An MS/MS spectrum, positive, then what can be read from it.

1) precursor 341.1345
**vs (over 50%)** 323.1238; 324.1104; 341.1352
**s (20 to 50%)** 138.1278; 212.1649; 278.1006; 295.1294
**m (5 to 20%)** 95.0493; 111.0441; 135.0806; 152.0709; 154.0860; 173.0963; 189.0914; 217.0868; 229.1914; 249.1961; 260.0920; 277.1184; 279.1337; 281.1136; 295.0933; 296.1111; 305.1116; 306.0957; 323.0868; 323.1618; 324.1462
Composition C15H21N2O7+; not identified further. Class: Carboxylic acids and derivatives. Estimated probability 0.99. Retention time: 1.8 min.
Peak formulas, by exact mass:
  95.0493 C6H7O+
  111.0441 C6H7O2+
  135.0806 C9H11O+
  138.1278 C9H16N+
  152.0709 C8H10NO2+
  154.0860 C8H12NO2+
  173.0963 C12H13O+
  189.0914 C12H13O2+
  217.0868 C13H13O3+
  260.0920 C14H14NO4+ loss of CH7NO3
  277.1184 C14H17N2O4+ loss of CH2O2 + H2O
  279.1337 C14H19N2O4+ loss of CH2O3
  281.1136 C13H17N2O5+ loss of C2H4O2
  295.0933 C13H15N2O6+ loss of C2H6O
  295.1294 C14H19N2O5+ loss of CH2O2
  323.1238 C15H19N2O6+ loss of H2O
  341.1352 C15H21N2O7+ (precursor)

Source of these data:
Source given for the study: environmental samples
Instrument: Q Exactive
Study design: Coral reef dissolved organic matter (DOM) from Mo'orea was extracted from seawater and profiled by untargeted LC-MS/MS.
Method: Q Exactive LC-MS/MS, PPL extract
Setting: coral reef, Mo'orea
Material: seawater DOM (PPL extract)
Title: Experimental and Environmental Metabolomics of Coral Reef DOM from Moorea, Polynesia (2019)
